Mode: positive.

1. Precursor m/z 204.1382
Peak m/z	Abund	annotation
105.070	100	C8H9+ (C5H9NO lost)
204.138	41	precursor
159.117	25	C12H15+ (CH3NO lost)
145.101	24
187.112	20	C13H15O+ (NH3 lost)
99.068	14
138.055	11
157.101	6	C12H13+ (CH5NO lost)
119.086	6	C9H11+ (C4H7NO lost)
131.086	6	C10H11+ (C3H7NO lost)
162.100	6
126.055	5
169.101	5	C13H13+ (H2O + NH3 lost)
159.081	5	C11H11O+ (C2H7N lost)
Call: Ion formula C13H18NO+; adduct and structure open. Retention time: 8.0 min.

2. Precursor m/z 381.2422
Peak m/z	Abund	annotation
381.242	100	precursor
173.096	26	C12H13O+
95.050	17	C6H7O+
145.101	13
161.096	13	C11H13O+
151.075	12	C9H11O2+
147.081	11	C10H11O+
105.070	11	C8H9+
119.086	11	C9H11+
157.101	9	C12H13+
133.101	9
165.091	8	C10H13O2+
131.086	8	C10H11+
201.128	8	C14H17O+
Call: Ion formula C25H33O3+; adduct and structure open. Retention time: 8.1 min.

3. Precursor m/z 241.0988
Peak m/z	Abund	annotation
241.099	100	precursor
135.117	44	C10H15+
121.101	18	C9H13+
159.117	17	C12H15+ (CH3ClO2 lost)
223.089	15	C13H16ClO+ (H2O lost)
205.122	15	C13H17O2+ (HCl lost)
135.081	15	C9H11O+
163.112	14	C11H15O+ (C2H3ClO lost)
187.112	12	C13H15O+ (H3ClO lost)
177.127	9	C12H17O+ (CHClO lost)
107.086	7	C8H11+
119.086	7	C9H11+
161.132	7	C12H17+ (CHClO2 lost)
199.089	7	C11H16ClO+ (C2H2O lost)
Call: Ion formula C13H18ClO2+; adduct and structure open. Retention time: 8.1 min.

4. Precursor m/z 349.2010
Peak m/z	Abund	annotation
349.201	100	precursor
331.191	75	C20H27O4+ (H2O lost)
313.180	54	C20H25O3+ (2 H2O lost)
285.185	45	C19H25O2+ (CH2O2 + H2O lost)
81.070	37	C6H9+
107.086	36	C8H11+
331.153	34
145.101	32
229.123	32	C15H17O2+
119.086	30	C9H11+
133.101	29
159.117	27	C12H15+
303.196	27	C19H27O3+ (CH2O2 lost)
95.086	27	C7H11+
Call: Ion formula C20H29O5+; adduct and structure open. Retention time: 8.2 min.

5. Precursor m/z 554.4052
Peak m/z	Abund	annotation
554.405	100	precursor
536.395	17	C31H54NO6+ (H2O lost)
156.102	16	C8H14NO2+
518.384	13	C31H52NO5+ (2 H2O lost)
312.217	13	C17H30NO4+
95.086	9	C7H11+
444.347	9	C28H46NO3+
238.180	9	C14H24NO2+
462.358	7	C28H48NO4+ (C3H8O3 lost)
500.374	5	C31H50NO4+ (3 H2O lost)
294.207	5	C17H28NO3+
284.222	5	C16H30NO3+
110.097	5	C7H12N+
480.370	4	C28H50NO5+ (C3H6O2 lost)
Call: Likely formula C31H55NO7 ([M+H]+, ion C31H56NO7+). Retention time: 8.2 min.

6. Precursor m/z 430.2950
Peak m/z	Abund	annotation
430.295	100	precursor
96.081	100	C6H10N+
112.076	90	C6H10NO+
95.050	20	C6H7O+
109.065	19	C7H9O+
93.070	19	C7H9+
107.086	13	C8H11+
121.065	13	C8H9O+
119.086	13	C9H11+
121.101	12	C9H13+
81.070	12	C6H9+
109.101	12	C8H13+
81.034	12	C5H5O+
95.086	10	C7H11+
Call: Ion formula C26H40NO4+; adduct and structure open. Retention time: 8.2 min.

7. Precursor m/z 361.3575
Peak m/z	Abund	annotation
361.358	100	precursor
81.070	91	C6H9+
140.143	29	C9H18N+
95.086	22	C7H11+
157.170	18	C9H21N2+
290.284	14	C20H36N+ (C4H9N lost)
137.133	13	C10H17+
121.101	9	C9H13+
84.081	8	C5H10N+
79.055	7	C6H7+
344.331	6	C24H42N+ (NH3 lost)
109.101	6	C8H13+
107.086	6	C8H11+
138.128	5	C9H16N+
Call: Likely formula C24H44N2 ([M+H]+, ion C24H45N2+). Retention time: 8.2 min.
Candidates for C24H44N2 [M+H]+, with the chance of each: CC(C)=CCCC(C)=CCCC(C)=CCN(CC=C(C)C)CCCCN (in silico), p=0.21 | none of these, p=0.79

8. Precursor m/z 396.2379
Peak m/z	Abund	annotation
83.050	100	C5H7O+
165.091	84	C10H13O2+
95.050	45	C6H7O+
107.086	43	C8H11+
95.086	40	C7H11+
361.163	39
121.101	38	C9H13+
361.202	37	C21H29O5+ (H2O + NH3 lost)
123.081	32	C8H11O+
333.169	32
139.112	31	C9H15O+
379.173	30
179.143	27	C12H19O+
163.112	26	C11H15O+
Call: Ion formula C21H34NO6+; adduct and structure open. Retention time: 8.2 min.

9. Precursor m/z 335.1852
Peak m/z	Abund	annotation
335.185	100	precursor
271.170	70	C18H23O2+ (CH2O2 + H2O lost)
317.175	63	C19H25O4+ (H2O lost)
289.180	53	C18H25O3+ (CH2O2 lost)
299.165	46	C19H23O3+ (2 H2O lost)
107.086	46	C8H11+
119.086	44	C9H11+
317.212	44
109.102	38	C8H13+
157.101	37	C12H13+
95.086	36	C7H11+
173.096	34	C12H13O+
133.102	34
121.101	32	C9H13+
Call: Ion formula C19H27O5+; adduct and structure open. Retention time: 8.2 min.

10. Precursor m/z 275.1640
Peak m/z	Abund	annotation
215.143	100	C15H19O+ (C2H4O2 lost)
275.164	18	precursor
197.132	12	C15H17+ (C2H6O3 lost)
159.080	10	C11H11O+
145.101	7
257.153	6	C17H21O2+ (H2O lost)
173.096	5	C12H13O+
257.117	5
119.086	5	C9H11+
95.050	5	C6H7O+
157.101	4	C12H13+
215.108	4	C14H15O2+ (C3H8O lost)
229.123	4	C15H17O2+ (C2H6O lost)
171.117	4
Call: Ion formula C17H23O3+; adduct and structure open. Retention time: 8.3 min.

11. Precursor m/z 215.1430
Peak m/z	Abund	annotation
215.143	100	precursor
197.132	28	C15H17+ (H2O lost)
145.101	18
159.081	14	C11H11O+ (C4H8 lost)
173.096	13	C12H13O+ (C3H6 lost)
119.086	11	C9H11+ (C6H8O lost)
157.101	11	C12H13+ (C3H6O lost)
95.050	11	C6H7O+
182.109	10	C14H14+•
173.132	9	C13H17+ (C2H2O lost)
95.086	9	C7H11+
169.101	8	C13H13+ (C2H6O lost)
131.086	8	C10H11+ (C5H8O lost)
187.148	7	C14H19+ (CO lost)
Call: Ion formula C15H19O+; adduct and structure open. Possibly an in-source product of scan 10. Retention time: 8.3 min.

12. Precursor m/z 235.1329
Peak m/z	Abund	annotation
235.133	100	precursor
161.096	38	C11H13O+ (C3H6O2 lost)
203.107	23	C13H15O2+ (CH4O lost)
193.122	19	C12H17O2+ (C2H2O lost)
175.112	19	C12H15O+ (C2H4O2 lost)
133.101	16
217.122	14	C14H17O2+ (H2O lost)
109.029	13	C6H5O2+
147.081	13	C10H11O+ (C4H8O2 lost)
189.128	10	C13H17O+ (CH2O2 lost)
119.086	9	C9H11+
105.070	9	C8H9+
179.070	8	C10H11O3+ (C4H8 lost)
163.076	8	C10H11O2+ (C4H8O lost)
Call: Ion formula C14H19O3+; adduct and structure open. Retention time: 8.4 min.

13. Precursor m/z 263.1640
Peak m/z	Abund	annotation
263.165	100	precursor
245.153	28	C16H21O2+ (H2O lost)
161.096	19	C11H13O+
133.101	14
147.080	14	C10H11O+
203.107	13
119.086	13	C9H11+
217.159	12	C15H21O+ (CH2O2 lost)
203.143	11	C14H19O+ (C2H4O2 lost)
189.091	11	C12H13O2+ (C4H10O lost)
159.117	11	C12H15+
217.122	10
207.101	10	C12H15O3+ (C4H8 lost)
135.081	10	C9H11O+
Call: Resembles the [M+H-H2O]+ spectrum of artemisinin (CC1CCC2C(C)C(=O)OC3OC4(C)CCC1C32OO4, m/z 265.1434); the precursor differs by +CH2 -O. (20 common, 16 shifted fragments) Ion formula C16H23O3+. The scaffold is a hypothesis. Retention time: 8.4 min.

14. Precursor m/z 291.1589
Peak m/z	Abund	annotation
291.160	100	precursor
233.154	76	C15H21O2+ (C2H2O2 lost)
273.149	72	C17H21O3+ (H2O lost)
245.154	62	C16H21O2+ (CH2O2 lost)
231.138	56	C15H19O2+ (C2H4O2 lost)
273.185	48
151.075	40	C9H11O2+
171.117	37	C13H15+
227.143	37	C16H19O+ (CH2O2 + H2O lost)
189.127	36	C13H17O+
145.101	34
207.138	34	C13H19O2+ (C4H4O2 lost)
119.086	34	C9H11+
149.096	34	C10H13O+
Call: Ion formula C17H23O4+; adduct and structure open. Retention time: 8.4 min.

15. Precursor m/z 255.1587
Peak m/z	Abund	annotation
195.138	100	C12H19O2+ (C2H4O2 lost)
109.102	20	C8H13+
149.133	13	C11H17+
139.075	13	C8H11O2+
151.148	11	C11H19+
167.143	8	C11H19O+ (C3H4O3 lost)
255.160	8	precursor
137.096	7	C9H13O+
95.086	6	C7H11+
125.096	5	C8H13O+
191.143	5	C13H19O+ (CH2O2 + H2O lost)
135.081	4	C9H11O+
107.086	4	C8H11+
153.091	4
Call: Likely formula C14H22O4 ([M+H]+, ion C14H23O4+). Retention time: 8.4 min.

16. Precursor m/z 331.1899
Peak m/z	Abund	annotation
331.191	100	precursor
313.180	46	C20H25O3+ (H2O lost)
285.186	34	C19H25O2+ (CH2O2 lost)
271.170	28	C18H23O2+ (C2H4O2 lost)
149.096	26	C10H13O+
295.170	24	C20H23O2+ (2 H2O lost)
157.101	21	C12H13+
313.143	20
285.150	20	C18H21O3+ (C2H6O lost)
267.174	20	C19H23O+ (CH2O2 + H2O lost)
133.101	20
107.086	20	C8H11+
81.071	19	C6H9+
197.133	19	C15H17+
Call: Ion formula C20H27O4+; adduct and structure open. Retention time: 8.4 min.

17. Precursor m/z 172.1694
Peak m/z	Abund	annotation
172.170	100	precursor
130.159	21	C8H20N+ (C2H2O lost)
116.107	20	C6H14NO+ (C4H8 lost)
109.101	1	C8H13+ (C2H9NO lost)
100.112	1	C6H14N+ (C4H8O lost)
130.967	1
101.116	1
148.977	1
143.150	1
112.076	1
81.071	1
Call: Likely formula C10H21NO ([M+H]+, ion C10H22NO+). Class: Carboxylic acids and derivatives. Retention time: 8.4 min.
Candidates for C10H21NO [M+H]+, with the chance of each: N,N-Dibutylacetamide, CCCCN(CCCC)C(C)=O, p=0.17 | none of these, p=0.83

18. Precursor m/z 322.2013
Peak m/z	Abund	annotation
287.164	100	C18H23O3+ (H2O + NH3 lost)
305.174	26	C18H25O4+ (NH3 lost)
322.203	12	precursor
119.086	9	C9H11+
187.112	8	C13H15O+
227.143	7	C16H19O+ (C2H9NO3 lost)
241.159	7	C17H21O+ (CH7NO3 lost)
269.154	7	C18H21O2+ (2 H2O + NH3 lost)
83.049	5
259.169	5	C17H23O2+ (CH5NO2 lost)
189.127	4	C13H17O+
173.096	4
105.070	3	C8H9+
245.153	3
Call: Level 3: related to the [M+NH4]+ ion of Psilostachyin B, C=C1C(=O)OC2C1CCC(C)=C1CCC(=O)OC12C, with +C3H6 (+42.0470 Da). (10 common, 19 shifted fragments) So [M+NH4]+ of C18H24O4. The link is tentative. Retention time: 8.5 min.

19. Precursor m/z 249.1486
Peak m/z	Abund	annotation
249.148	100	precursor
119.086	95	C9H11+
165.091	62	C10H13O2+ (C5H8O lost)
231.138	56	C15H19O2+ (H2O lost)
189.127	45	C13H17O+ (C2H4O2 lost)
105.070	35	C8H9+
189.091	34	C12H13O2+ (C3H8O lost)
203.143	32	C14H19O+ (CH2O2 lost)
161.132	28	C12H17+ (C3H4O3 lost)
213.127	26	C15H17O+ (2 H2O lost)
123.081	25	C8H11O+
147.080	24	C10H11O+
145.101	23
121.101	22	C9H13+
Call: Ion formula C15H21O3+; adduct and structure open. Retention time: 8.5 min.

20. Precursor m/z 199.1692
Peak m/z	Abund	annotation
163.148	100	C12H19+ (2 H2O lost)
81.071	96	C6H9+
107.086	83	C8H11+ (C4H12O2 lost)
121.101	75	C9H13+ (C3H10O2 lost)
123.117	60	C9H15+ (C3H8O2 lost)
93.070	42	C7H9+
95.086	34	C7H11+
135.117	26	C10H15+ (C2H8O2 lost)
83.086	16	C6H11+
85.065	15	C5H9O+
199.169	15	precursor
79.055	14	C6H7+
158.154	11
109.102	11	C8H13+ (C4H10O2 lost)
Call: Ion formula C12H23O2+; adduct and structure open. Retention time: 8.5 min.

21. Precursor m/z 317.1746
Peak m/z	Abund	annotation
317.175	100	precursor
111.044	69	C6H7O2+
101.060	59	C5H9O2+
129.055	50	C6H9O3+
153.127	44	C10H17O+
299.165	41	C19H23O3+ (H2O lost)
135.117	35	C10H15+
271.170	35	C18H23O2+ (CH2O2 lost)
147.065	30	C6H11O4+
171.138	29	C10H19O2+
257.153	23	C17H21O2+ (C2H4O2 lost)
133.101	23
107.086	22	C8H11+
83.050	21	C5H7O+
Call: Ion formula C19H25O4+; adduct and structure open. Retention time: 8.5 min.

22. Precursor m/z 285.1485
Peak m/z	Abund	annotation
97.029	100	C5H5O2+
225.127	78	C16H17O+ (C2H4O2 lost)
285.149	71	precursor
229.086	25	C14H13O3+ (C4H8 lost)
267.138	21	C18H19O2+ (H2O lost)
243.138	20	C16H19O2+ (C2H2O lost)
183.117	14	C14H15+
239.143	12	C17H19O+ (CH2O2 lost)
148.076	10
197.133	9	C15H17+ (C3H4O3 lost)
225.094	8
211.075	6	C14H11O2+ (C4H10O lost)
183.081	6	C13H11O+
81.070	6	C6H9+
Call: Ion formula C18H21O3+; adduct and structure open. Retention time: 8.5 min.

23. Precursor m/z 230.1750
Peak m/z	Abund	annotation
141.091	100	C8H13O2+ (C4H11NO lost)
213.149	83	C12H21O3+ (NH3 lost)
99.081	28	C6H11O+
188.165	17	C10H22NO2+ (C2H2O lost)
97.065	15	C6H9O+
127.075	11	C7H11O2+
129.091	11	C7H13O2+
109.065	6	C7H9O+
111.081	6	C7H11O+
115.076	6	C6H11O2+
87.081	5	C5H11O+
83.086	5	C6H11+
195.139	5	C12H19O2+ (H2O + NH3 lost)
95.086	3
Call: Likely formula C12H20O3 ([M+NH4]+, ion C12H24NO3+). Retention time: 8.6 min.

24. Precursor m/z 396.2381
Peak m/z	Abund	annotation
347.185	100	C20H27O5+ (CH7NO lost)
221.154	21	C14H21O2+
159.117	15	C12H15+
121.101	12	C9H13+
245.154	12	C16H21O2+
247.132	11
201.128	9	C14H17O+
229.123	9
205.122	8	C13H17O2+
161.132	7	C12H17+
287.164	7	C18H23O3+
259.169	7	C17H23O2+
361.201	7
329.174	6
Call: Likely formula C21H30O6 ([M+NH4]+, ion C21H34NO6+). Retention time: 8.6 min.

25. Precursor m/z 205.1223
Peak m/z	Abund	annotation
205.122	100	precursor
149.060	65	C9H9O2+ (C4H8 lost)
85.029	42	C4H5O2+
145.101	36
187.112	27	C13H15O+ (H2O lost)
121.101	22	C9H13+ (C4H4O2 lost)
149.133	19	C11H17+ (C2O2 lost)
95.086	16	C7H11+
109.102	14	C8H13+ (C5H4O2 lost)
135.117	14	C10H15+ (C3H2O2 lost)
159.081	13	C11H11O+ (C2H6O lost)
161.096	13	C11H13O+ (C2H4O lost)
107.086	12	C8H11+ (C5H6O2 lost)
159.117	11	C12H15+ (CH2O2 lost)
Call: Ion formula C13H17O2+; adduct and structure open. Retention time: 8.6 min.

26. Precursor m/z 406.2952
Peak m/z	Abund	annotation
370.274	100	C24H36NO2+ (2 H2O lost)
406.296	78	precursor
112.112	34	C7H14N+
326.285	16	C23H36N+ (CH4O4 lost)
138.128	14	C9H16N+
371.185	9
388.286	9	C24H38NO3+ (H2O lost)
164.143	8	C11H18N+
93.070	8	C7H9+
145.101	7
84.081	7	C5H10N+
389.195	7
119.086	7	C9H11+
95.086	7	C7H11+
Call: Ion formula C24H40NO4+; adduct and structure open. Retention time: 8.6 min.

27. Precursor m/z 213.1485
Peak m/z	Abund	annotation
127.076	100	C7H11O2+ (C5H10O lost)
195.138	48	C12H19O2+ (H2O lost)
213.148	13	precursor
139.075	13	C8H11O2+ (C4H10O lost)
83.086	6	C6H11+
109.065	5	C7H9O+
81.071	4	C6H9+
171.138	4	C10H19O2+ (C2H2O lost)
111.081	3
99.081	3
167.143	3
153.128	2
Call: Ion formula C12H21O3+; adduct and structure open. Retention time: 8.7 min.

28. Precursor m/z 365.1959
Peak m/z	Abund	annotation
287.164	100	C18H23O3+ (C2H6O3 lost)
149.060	54	C9H9O2+
347.185	43
329.175	39	C20H25O4+ (2 H2O lost)
81.071	32	C6H9+
105.070	31	C8H9+
365.196	30	precursor
107.086	29	C8H11+
133.101	29
95.086	28	C7H11+
109.102	28	C8H13+
330.178	28
93.070	28	C7H9+
347.124	27
Call: Likely formula C20H28O6 ([M+H]+, ion C20H29O6+). Retention time: 8.7 min.
Candidates for C20H28O6 [M+H]+, with the chance of each: CC(=O)OC1CCC(C)(C)C2(O)C(O)C3C(=O)C4=C(CC3CC12)OCC4, p=0.09 | COC(=O)C1(C)CCCC2(C)C1CCC1(O)OC12CCC1=CCOC1=O, p=0.04 | none of these, p=0.87

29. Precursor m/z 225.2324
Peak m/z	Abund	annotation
225.233	100	precursor
154.159	78	C10H20N+ (C4H9N lost)
140.143	26	C9H18N+ (C5H11N lost)
138.128	15	C9H16N+ (C5H13N lost)
84.081	14	C5H10N+
208.206	14	C14H26N+ (NH3 lost)
157.170	9	C9H21N2+ (C5H8 lost)
86.097	7	C5H12N+
165.127	4
189.127	3
121.101	3	C9H13+
95.086	3
107.086	3
207.137	3
Call: Likely formula C14H28N2 ([M+H]+, ion C14H29N2+). Retention time: 8.7 min.

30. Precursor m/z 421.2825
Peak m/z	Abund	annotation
262.253	100	C18H32N+
94.066	37	C6H8N+
280.263	11	C18H34NO+
142.026	10	C2H9NO4P+
80.050	8	C5H6N+
119.086	6	C9H11+
245.226	5	C18H29+
93.070	5	C7H9+
91.055	5	C7H7+
133.101	5
360.230	4	C18H35NO4P+ (C2H7NO lost)
105.070	4	C8H9+
81.070	4	C6H9+
96.081	4
Call: Likely formula C20H41N2O5P ([M+H]+, ion C20H42N2O5P+). Retention time: 8.7 min.
Candidates for C20H41N2O5P [M+H]+, with the chance of each: CCCCCCCCCC=CCCC=CC(O)C(N)COP(=O)(O)OCCN (in silico), p=0.16 | none of these, p=0.84

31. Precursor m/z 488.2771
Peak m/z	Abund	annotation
184.073	100	C5H15NO4P+
104.107	87	C5H14NO+
86.097	21	C5H12N+
488.278	13	precursor
125.000	9	C2H6O4P+
470.267	7	C24H41NO6P+ (H2O lost)
Call: Level 3: LPC 16:4 | C24H42NO7P | [M+H]+. Retention time: 8.7 min.

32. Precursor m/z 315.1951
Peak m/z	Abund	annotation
315.196	100	precursor
297.185	31	C20H25O2+ (H2O lost)
269.154	13	C18H21O2+ (C2H6O lost)
297.149	12
95.086	11	C7H11+
81.071	10	C6H9+
171.117	10	C13H15+
157.101	10	C12H13+
119.086	10	C9H11+
93.071	9	C7H9+
159.117	9	C12H15+
107.086	9	C8H11+
209.133	8	C16H17+
145.101	8
Call: Ion formula C20H27O3+; adduct and structure open. Retention time: 8.8 min.

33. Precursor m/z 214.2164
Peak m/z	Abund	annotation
214.216	100	precursor
95.086	23	C7H11+
81.070	17	C6H9+
109.102	10	C8H13+
83.086	8	C6H11+
97.102	7	C7H13+
196.206	5	C13H26N+ (H2O lost)
123.117	3
79.055	1	C6H7+
137.132	1
197.190	1
85.065	1
184.206	1
84.081	1
Call: Ion formula C13H28NO+; adduct and structure open. Retention time: 8.8 min.

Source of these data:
Source given for the study: environmental samples
MS platform: Q Exactive
Preparation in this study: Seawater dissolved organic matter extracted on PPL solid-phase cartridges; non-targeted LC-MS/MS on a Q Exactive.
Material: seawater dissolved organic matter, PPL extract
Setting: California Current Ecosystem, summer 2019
Extract: PPL solid-phase extraction
Study: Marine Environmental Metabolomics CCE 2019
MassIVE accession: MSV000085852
